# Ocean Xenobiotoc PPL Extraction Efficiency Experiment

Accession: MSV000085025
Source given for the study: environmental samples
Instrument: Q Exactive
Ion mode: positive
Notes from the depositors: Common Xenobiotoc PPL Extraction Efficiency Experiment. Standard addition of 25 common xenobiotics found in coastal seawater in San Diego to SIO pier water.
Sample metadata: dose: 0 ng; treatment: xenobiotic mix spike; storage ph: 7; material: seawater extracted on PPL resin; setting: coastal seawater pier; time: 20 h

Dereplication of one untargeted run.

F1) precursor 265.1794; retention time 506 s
81.0704;52.7[C6H9+]  95.0859;60.9[C7H11+]  97.0652;56.7[C6H9O+]  107.0858;41.2[C8H11+]  113.0599;49.2[C6H9O2+]  121.1013;45.0  125.0598;48.8[C7H9O2+]  195.1743;72.4  247.1694;54.7[C16H23O2+ (loss of H2O)]  265.1797;100.0[precursor]
Annotation: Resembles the [M+H-H2O]+ spectrum of 2-Methyl-6-methylidene-9-propan-2-yl-11-oxatricyclo[6.2.1.01,5]undecan-8-ol (C=C1CC2(O)OC3(CC2C(C)C)C(C)CCC13, m/z 219.1743); the precursor differs by +CH2O2. 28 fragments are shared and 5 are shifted. That gives C16H25O3+. The scaffold is a hypothesis.

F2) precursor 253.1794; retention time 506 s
81.0704;34.3[C6H9+]  95.0859;25.8[C7H11+]  109.1014;29.4[C8H13+]  123.0805;35.4  133.1011;28.5  149.1324;29.8[C11H17+]  151.1116;26.5[C10H15O+]  235.1331;27.0  235.1689;72.3[C15H23O2+ (loss of H2O)]  253.1795;100.0[precursor]
Annotation: The ion is C15H25O3+. Confidence 1.00.

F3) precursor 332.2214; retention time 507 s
85.0653;72.8[C5H9O+]  95.0859;6.0[C7H11+]  162.1275;7.2[C11H16N+]  230.1536;8.9[C15H20NO+]  248.1642;100.0[C15H22NO2+ (loss of C5H8O)]  251.2003;10.7[C16H27O2+ (loss of C4H3NO)]  265.1435;7.4  279.1950;6.1  314.2112;6.1[C20H28NO2+ (loss of H2O)]  332.2219;82.5[precursor]
Annotation: The ion is C20H30NO3+. Confidence 0.99.

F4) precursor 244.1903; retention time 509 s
93.0703;5.6[C7H9+]  107.0858;7.4[C8H11+]  133.1012;7.5  149.1324;11.0[C11H17+ (loss of C2H9NO3)]  163.1480;13.2[C12H19+ (loss of CH7NO3)]  173.1324;4.9[C13H17+ (loss of H9NO3)]  181.1585;5.5[C12H21O+ (loss of CH5NO2)]  191.1429;19.3[C13H19O+ (loss of 2 H2O + NH3)]  209.1534;100.0[C13H21O2+ (loss of H2O + NH3)]  227.1639;22.2[C13H23O3+ (loss of NH3)]
Annotation: Ion C13H26NO3+, likely [M+NH4]+ of C13H22O3; structure open. Confidence 0.98.

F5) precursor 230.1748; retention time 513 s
87.0809;5.0[C5H11O+]  97.0652;8.3[C6H9O+]  99.0808;26.4[C6H11O+]  109.0650;7.6[C7H9O+]  111.0806;7.3[C7H11O+]  115.0756;4.8[C6H11O2+]  127.0754;10.6[C7H11O2+]  129.0910;11.2[C7H13O2+]  141.0909;100.0[C8H13O2+ (loss of C4H11NO)]  213.1483;81.7[C12H21O3+ (loss of NH3)]
Annotation: Ion C12H24NO3+, likely [M+NH4]+ of C12H20O3; structure open. Confidence 0.94.

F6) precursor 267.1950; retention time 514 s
81.0704;95.2[C6H9+]  83.0860;60.9[C6H11+]  95.0859;100.0[C7H11+]  97.1016;52.0[C7H13+]  107.0858;49.1[C8H11+]  109.1014;67.7[C8H13+]  121.1013;53.6  133.1012;57.4  147.1168;59.9[C11H15+]  249.1849;51.0[C16H25O2+ (loss of H2O)]
Annotation: The ion is C16H27O3+. Confidence 0.99.

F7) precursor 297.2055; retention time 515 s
81.0704;85.3[C6H9+]  95.0859;100.0[C7H11+]  109.1015;76.4[C8H13+]  121.1013;46.4  139.0753;42.1  153.0909;61.3  215.1792;39.7[C16H23+ (loss of CH6O4)]  251.2005;38.2[C16H27O2+ (loss of CH2O2)]  261.1847;55.7[C17H25O2+ (loss of 2 H2O)]  279.1953;74.1[C17H27O3+ (loss of H2O)]
Annotation: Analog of Isomuronic acid (CC(=O)CCCCCCCCCCCCCC1OC(=O)C(C)=C1C(=O)O); mass difference -70.0419, -C4H6O. (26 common, 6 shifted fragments) Likely C17H28O4, observed as [M+H]+. The formula is firmer than the structure.

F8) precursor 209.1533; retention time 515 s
79.0548;47.3[C6H7+]  81.0704;67.9[C6H9+]  85.0653;88.5[C5H9O+]  93.0703;45.3[C7H9+]  95.0859;70.0[C7H11+]  107.0858;81.0[C8H11+]  131.0856;42.3[C10H11+ (loss of C3H10O2)]  173.1324;71.6[C13H17+ (loss of 2 H2O)]  191.1429;77.0[C13H19O+ (loss of H2O)]  209.1535;100.0[precursor]
Annotation: The ion is C13H21O2+. Confidence 1.00.

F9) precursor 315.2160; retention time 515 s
81.0704;67.4[C6H9+]  95.0859;69.3[C7H11+]  109.1014;55.8[C8H13+]  121.1013;30.9  139.0752;38.1[C8H11O2+]  215.1792;46.0[C16H23+]  233.1897;42.2[C16H25O+ (loss of CH6O4)]  251.2003;100.0[C16H27O2+ (loss of CH2O2 + H2O)]  261.1847;55.5[C17H25O2+ (loss of 3 H2O)]  279.1952;94.6[C17H27O3+ (loss of 2 H2O)]
Annotation: Ion C17H31O5+, likely [M+H]+ of C17H30O5; structure open. Confidence 0.92.

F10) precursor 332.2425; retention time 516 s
81.0704;33.5[C6H9+]  95.0859;31.4[C7H11+]  109.1014;26.9[C8H13+]  139.0753;19.2[C8H11O2+]  215.1792;30.4[C16H23+]  233.1898;30.1[C16H25O+ (loss of CH9NO4)]  251.2003;100.0[C16H27O2+ (loss of CH7NO3)]  261.1847;36.0[C17H25O2+ (loss of H9NO3)]  279.1952;87.4[C17H27O3+ (loss of 2 H2O + NH3)]  297.2057;37.3[C17H29O4+ (loss of H2O + NH3)]
Annotation: Ion C17H34NO5+, likely [M+NH4]+ of C17H30O5; structure open. Confidence 0.99.

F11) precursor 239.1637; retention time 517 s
81.0704;52.9[C6H9+]  93.0703;51.5[C7H9+]  95.0859;88.6[C7H11+]  109.1015;60.0[C8H13+]  119.0857;87.1[C9H11+]  123.0806;37.0  133.1012;49.1  137.0961;41.5[C9H13O+]  175.1480;100.0[C13H19+ (loss of CH2O2 + H2O)]  221.1536;35.0[C14H21O2+ (loss of H2O)]
Annotation: Level 3: related to the [M+H-H2O]+ ion of Brassylic acid, O=C(O)CCCCCCCCCCCC(=O)O, with +C (+12.0000 Da). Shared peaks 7, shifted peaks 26. Ion formula C14H23O3+. Treat the relationship as a lead only.

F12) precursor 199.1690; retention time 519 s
79.0548;11.8[C6H7+]  81.0704;90.6[C6H9+]  83.0860;17.7[C6H11+]  93.0703;24.7[C7H9+]  95.0859;30.2[C7H11+]  107.0858;45.1[C8H11+ (loss of C4H12O2)]  121.1013;30.8  123.1169;31.5[C9H15+ (loss of C3H8O2)]  163.1480;37.4[C12H19+ (loss of 2 H2O)]  199.1691;100.0[precursor]
Annotation: The ion is C12H23O2+. Confidence 1.00.

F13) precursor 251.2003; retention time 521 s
81.0704;100.0[C6H9+]  93.0703;27.9[C7H9+]  95.0860;89.1[C7H11+]  107.0858;26.3[C8H11+]  109.1015;64.7[C8H13+]  121.1013;27.9  133.1013;28.8  205.1588;24.0[C14H21O+ (loss of C2H6O)]  233.1536;38.7  251.2009;23.5[precursor]
Annotation: The ion is C16H27O2+. Confidence 1.00.

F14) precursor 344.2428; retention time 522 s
81.0704;23.6[C6H9+]  95.0859;27.7[C7H11+]  109.1015;23.2[C8H13+]  121.1013;23.3  227.1791;26.5[C17H23+]  245.1898;35.5[C17H25O+ (loss of CH9NO4)]  263.2003;100.0[C17H27O2+ (loss of CH7NO3)]  273.1847;39.5[C18H25O2+ (loss of H9NO3)]  291.1952;82.1[C18H27O3+ (loss of 2 H2O + NH3)]  309.2054;57.7
Annotation: Ion C18H34NO5+, likely [M+NH4]+ of C18H30O5; structure open. Confidence 0.94.

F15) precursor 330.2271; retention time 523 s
95.0496;45.2[C6H7O+]  147.1170;21.2[C11H15+]  149.0961;21.1[C10H13O+]  165.1272;25.5[C11H17O+]  231.1744;19.9[C16H23O+ (loss of CH9NO4)]  249.1848;95.6[C16H25O2+ (loss of CH7NO3)]  263.1640;59.3[C16H23O3+ (loss of CH9NO2)]  267.1954;84.3[C16H27O3+ (loss of CH5NO2)]  277.1799;100.0[C17H25O3+ (loss of 2 H2O + NH3)]  295.1905;76.4[C17H27O4+ (loss of H2O + NH3)]
Annotation: The ion is C17H32NO5+. Confidence 1.00.

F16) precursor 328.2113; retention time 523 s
95.0860;4.7[C7H11+]  109.1015;13.9[C8H13+]  125.0963;4.0  139.0754;10.4[C8H11O2+]  149.1325;10.0[C11H17+]  151.1482;8.5[C11H19+]  167.1430;7.2[C11H19O+]  195.1380;100.0[C12H19O2+]  293.1742;3.6  311.1852;5.5[C17H27O5+ (loss of NH3)]
Annotation: The ion is C17H30NO5+. Confidence 0.98.

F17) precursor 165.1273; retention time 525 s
81.0704;23.5[C6H9+ (loss of C5H8O)]  95.0496;12.6[C6H7O+ (loss of C5H10)]  95.0860;20.4[C7H11+ (loss of C4H6O)]  105.0703;14.8[C8H9+ (loss of C3H8O)]  109.0651;18.8[C7H9O+ (loss of C4H8)]  109.1015;12.6[C8H13+ (loss of C3H4O)]  119.0857;13.5[C9H11+ (loss of C2H6O)]  121.1013;15.1  147.1168;20.0[C11H15+ (loss of H2O)]  165.1273;100.0[precursor]
Annotation: The ion is C11H17O+. Confidence 1.00.

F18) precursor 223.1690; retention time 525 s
81.0704;41.1[C6H9+]  93.0704;35.7[C7H9+]  95.0860;42.9[C7H11+]  107.0859;47.4[C8H11+]  121.1013;47.4  147.1168;56.8[C11H15+ (loss of C3H8O2)]  163.1480;55.5[C12H19+ (loss of C2H4O2)]  165.1273;40.1[C11H17O+ (loss of C3H6O)]  205.1586;61.0[C14H21O+ (loss of H2O)]  223.1691;100.0[precursor]
Annotation: The ion is C14H23O2+. Confidence 1.00.

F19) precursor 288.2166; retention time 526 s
95.0860;25.5[C7H11+]  109.1015;24.5[C8H13+]  189.1638;32.6[C14H21+ (loss of CH9NO4)]  207.1743;43.0[C14H23O+ (loss of CH7NO3)]  225.1849;34.1[C14H25O2+ (loss of CH5NO2)]  235.1692;72.8[C15H23O2+ (loss of 2 H2O + NH3)]  238.1515;28.9  253.1797;100.0[C15H25O3+ (loss of H2O + NH3)]  256.1620;40.1  271.1901;42.0[C15H27O4+ (loss of NH3)]
Annotation: Ion C15H30NO4+, likely [M+NH4]+ of C15H26O4; structure open. Confidence 0.95.

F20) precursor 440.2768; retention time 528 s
81.0706;3.6  86.0970;17.2[C5H12N+]  93.0703;3.1  95.0860;4.7[C7H11+]  104.1074;84.1[C5H14NO+]  121.1014;3.6  124.9999;7.0[C2H6O4P+]  184.0734;100.0[C5H15NO4P+]  257.2115;4.9[C15H29O3+]  422.2666;9.2[C20H41NO6P+ (loss of H2O)]
Annotation: Level 3: LPC 12:0 | C20H42NO7P | [M+H]+.

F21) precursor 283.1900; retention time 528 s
81.0704;18.8[C6H9+]  83.0497;21.0[C5H7O+]  93.0703;18.0[C7H9+]  95.0859;24.5[C7H11+]  107.0859;15.8[C8H11+]  111.0443;100.0[C6H7O2+]  209.1899;27.2[C14H25O+ (loss of C2H2O3)]  237.1847;32.6[C15H25O2+ (loss of CH2O2)]  265.1796;48.6[C16H25O3+ (loss of H2O)]  283.1905;23.2[precursor]
Annotation: The ion is C16H27O4+. Confidence 1.00.

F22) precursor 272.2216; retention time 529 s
95.0874;20.1  109.1029;18.5  127.1118;42.3[C8H15O+]  133.1012;21.4  145.1011;17.9[C11H13+]  151.1117;52.2  155.1066;20.7[C9H15O2+]  236.1725;39.5  237.1847;100.0[C15H25O2+ (loss of H2O + NH3)]  254.2108;77.2
Annotation: Ion C15H30NO3+, likely [M+NH4]+ of C15H26O3; structure open. Confidence 0.93.

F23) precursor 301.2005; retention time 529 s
81.0704;27.3[C6H9+]  95.0859;33.3[C7H11+]  109.1014;22.3[C8H13+]  111.0443;78.1[C6H7O2+]  121.1012;20.9  209.1898;24.7[C14H25O+ (loss of C2H4O4)]  237.1846;42.6[C15H25O2+ (loss of CH2O2 + H2O)]  240.2319;65.0  265.1797;80.9[C16H25O3+ (loss of 2 H2O)]  283.1905;100.0[C16H27O4+ (loss of H2O)]
Annotation: Ion C16H29O5+, likely [M+H]+ of C16H28O5; structure open. Confidence 0.88.
Chance of each structure for C16H28O5 [M+H]+: 3-oxohexadecanedioic acid, O=C(O)CCCCCCCCCCCCC(=O)CC(=O)O, p=0.13; O=C(O)CCCCCCCCCCCC(=O)CCC(=O)O (in silico), p=0.05; something else, p=0.82

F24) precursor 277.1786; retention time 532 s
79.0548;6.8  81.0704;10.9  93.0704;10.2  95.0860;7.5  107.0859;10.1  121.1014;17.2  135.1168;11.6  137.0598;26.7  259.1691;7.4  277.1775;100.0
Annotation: Not annotated.

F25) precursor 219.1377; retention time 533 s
119.0857;4.1[C9H11+]  131.0855;4.1[C10H11+ (loss of C4H8O2)]  133.1013;4.1  145.1011;4.9[C11H13+ (loss of C3H6O2)]  159.1168;5.8[C12H15+ (loss of C2H4O2)]  163.0753;16.4[C10H11O2+ (loss of C4H8)]  173.1325;10.1[C13H17+ (loss of CH2O2)]  177.1274;4.6[C12H17O+ (loss of C2H2O)]  201.1276;4.5[C14H17O+ (loss of H2O)]  219.1379;100.0[precursor]
Annotation: The ion is C14H19O2+. Confidence 1.00.

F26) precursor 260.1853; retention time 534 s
81.0704;7.8[C6H9+]  123.1169;6.6[C9H15+]  147.1168;41.9[C11H15+]  165.1274;23.0[C11H17O+ (loss of C2H9NO3)]  175.1117;10.1[C12H15O+ (loss of CH11NO3)]  183.1379;6.5[C11H19O2+ (loss of C2H7NO2)]  193.1223;10.6[C12H17O2+ (loss of CH9NO2)]  211.1326;15.5[C12H19O3+ (loss of CH7NO)]  229.1433;100.0[C12H21O4+ (loss of CH5N)]  243.1589;8.5[C13H23O4+ (loss of NH3)]
Annotation: The ion is C13H26NO4+. Confidence 1.00.

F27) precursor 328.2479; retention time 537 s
81.0705;6.0  95.0860;6.2  99.0809;4.4  123.0806;4.7  140.1069;28.2[C8H14NO+]  141.0910;4.5  158.1175;100.0[C8H16NO2+]  176.1281;43.4[C8H18NO3+]  310.2374;12.3  328.2481;31.5[precursor]
Annotation: [M+H]+ of C18H33NO4; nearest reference C1C(=O)OC(C)CCCCCCCC(=O)NC(CC(C)C)C1O, or a close isomer.

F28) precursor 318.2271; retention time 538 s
81.0705;30.8[C6H9+]  95.0859;36.3[C7H11+]  121.1014;29.9  187.1481;100.0[C14H19+]  195.1015;30.4  205.1587;86.8[C14H21O+]  223.1692;30.8[C14H23O2+ (loss of C2H9NO3)]  237.1119;30.4  237.1848;64.1[C15H25O2+ (loss of CH7NO3)]  269.1383;37.5
Annotation: Ion C16H32NO5+, likely [M+NH4]+ of C16H28O5; structure open. Confidence 0.97.

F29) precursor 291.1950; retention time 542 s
133.1012;11.9  171.1167;9.2[C13H15+]  175.1117;15.3[C12H15O+]  203.1430;11.9[C14H19O+ (loss of C4H8O2)]  213.1635;11.2[C16H21+ (loss of C2H6O3)]  229.1586;14.7[C16H21O+ (loss of C2H6O2)]  231.1741;32.7[C16H23O+ (loss of C2H4O2)]  255.1741;16.3[C18H23O+ (loss of 2 H2O)]  273.1846;100.0[C18H25O2+ (loss of H2O)]  291.1949;47.9[precursor]
Annotation: Ion C18H27O3+, likely [M+H]+ of C18H26O3; structure open. Confidence 0.96.

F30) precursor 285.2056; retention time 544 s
81.0704;13.5[C6H9+]  95.0496;12.3[C6H7O+]  95.0859;14.5[C7H11+]  133.1012;16.0  147.1167;19.1[C11H15+]  203.1792;25.6[C15H23+ (loss of CH6O4)]  213.1636;12.0[C16H21+ (loss of H8O4)]  231.1741;25.6[C16H23O+ (loss of 3 H2O)]  249.1846;100.0[C16H25O2+ (loss of 2 H2O)]  267.1952;53.3[C16H27O3+ (loss of H2O)]
Annotation: The ion is C16H29O4+. Confidence 1.00.

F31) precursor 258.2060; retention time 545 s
81.0704;12.8[C6H9+]  95.0859;12.4[C7H11+]  107.0857;11.8[C8H11+]  121.1012;11.3  163.1479;27.8[C12H19+ (loss of C2H9NO3)]  180.1744;27.3[C12H22N+ (loss of C2H6O3)]  181.1584;11.6[C12H21O+ (loss of C2H7NO2)]  208.1692;13.4[C13H22NO+ (loss of CH6O2)]  223.1690;32.4[C14H23O2+ (loss of H2O + NH3)]  226.1798;100.0[C13H24NO2+ (loss of CH4O)]
Annotation: Ion C14H28NO3+, likely [M+H]+ of C14H27NO3; structure open. Confidence 0.98.
Chance of each structure for C14H27NO3 [M+H]+: COC(=O)CCCCCCCCCCCC(N)=O (in silico), p=0.09; 14-amino-14-oxotetradecanoic acid, NC(=O)CCCCCCCCCCCCC(=O)O (in silico), p=0.03; something else, p=0.88

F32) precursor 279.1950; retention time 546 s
81.0705;48.4[C6H9+]  93.0703;36.2[C7H9+]  95.0859;67.0[C7H11+]  97.0652;54.3[C6H9O+]  107.0858;37.1[C8H11+]  113.0599;47.5[C6H9O2+]  121.1013;40.1  125.0598;61.3[C7H9O2+]  209.1898;56.2  279.1961;100.0[precursor]
Annotation: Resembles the [M+H]+ spectrum of b-Caryophyllene oxide (C=C1CCC2OC2(C)CCC2C1CC2(C)C, m/z 221.1900); the precursor differs by +C2H2O2. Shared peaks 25, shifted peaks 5. So [M+H]+ of C17H26O3. The formula is firmer than the structure.

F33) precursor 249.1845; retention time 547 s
81.0704;26.8[C6H9+]  93.0703;25.4[C7H9+]  107.0859;31.6[C8H11+]  119.0858;28.2[C9H11+]  121.1012;29.2  133.1012;35.3  147.1167;37.8[C11H15+]  203.1793;32.1[C15H23+ (loss of CH2O2)]  231.1741;51.2[C16H23O+ (loss of H2O)]  249.1852;100.0[precursor]
Annotation: The ion is C16H25O2+. Confidence 1.00.

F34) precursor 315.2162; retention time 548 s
81.0704;16.9[C6H9+]  95.0859;24.7[C7H11+]  97.0652;13.4[C6H9O+]  109.1015;13.8[C8H13+]  121.1013;14.7  209.1898;23.1[C14H25O+]  251.2006;36.5[C16H27O2+ (loss of CH2O2 + H2O)]  261.1849;31.3[C17H25O2+ (loss of 3 H2O)]  279.1955;100.0[C17H27O3+ (loss of 2 H2O)]  297.2096;39.7
Annotation: The ion is C17H31O5+. Confidence 1.00.

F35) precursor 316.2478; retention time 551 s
81.0704;41.5[C6H9+]  95.0860;53.0[C7H11+]  109.1015;60.7[C8H13+]  121.1013;43.9  217.1949;100.0[C16H25+ (loss of CH9NO4)]  221.1534;60.9[C14H21O2+ (loss of C3H13NO2)]  249.1484;50.1  263.2000;56.9  267.1588;50.8  281.2119;66.3[C17H29O3+ (loss of H2O + NH3)]
Annotation: Ion C17H34NO4+, likely [M+NH4]+ of C17H30O4; structure open. Confidence 0.91.

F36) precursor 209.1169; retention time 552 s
83.0496;16.1[C5H7O+]  97.0651;8.1[C6H9O+]  109.0287;8.8[C6H5O2+]  111.0443;28.0[C6H7O2+ (loss of C6H10O)]  125.0598;20.2[C7H9O2+ (loss of C5H8O)]  153.0545;29.5[C8H9O3+ (loss of C4H8)]  163.1115;13.6[C11H15O+ (loss of CH2O2)]  181.1221;31.4[C11H17O2+ (loss of CO)]  191.1065;24.6[C12H15O2+ (loss of H2O)]  209.1170;100.0[precursor]
Annotation: The ion is C12H17O3+. Confidence 1.00.

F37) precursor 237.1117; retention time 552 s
83.0496;6.4[C5H7O+]  111.0443;22.7[C6H7O2+]  121.1012;6.1  125.0597;6.9[C7H9O2+]  153.0545;21.4[C8H9O3+ (loss of C5H8O)]  163.1116;6.3[C11H15O+ (loss of C2H2O3)]  181.1221;11.2[C11H17O2+ (loss of C2O2)]  191.1064;17.5[C12H15O2+ (loss of CH2O2)]  209.1170;100.0[C12H17O3+ (loss of CO)]  237.1115;9.9[precursor]
Annotation: The ion is C13H17O4+. Confidence 0.99.
Chance of each structure for C13H16O4 [M+H]+: CC1(C)CC(=O)C2=C(C1)OC1OC(=O)CC21C, p=0.06; CC1(C)CC(=O)C2=C(C1)OC1(CCC(=O)O1)C2, p=0.06; something else, p=0.88

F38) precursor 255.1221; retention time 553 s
95.0859;13.3[C7H11+]  107.0857;17.0[C8H11+]  109.1014;25.9[C8H13+]  121.1012;18.7  153.0544;14.1[C8H9O3+]  191.1792;28.6  209.1169;100.0[C12H17O3+ (loss of CH2O2)]  219.1740;19.0  237.1118;28.4[C13H17O4+ (loss of H2O)]  237.1845;39.6
Annotation: Ion C13H19O5+, likely [M+H]+ of C13H18O5; structure open. Confidence 0.99.
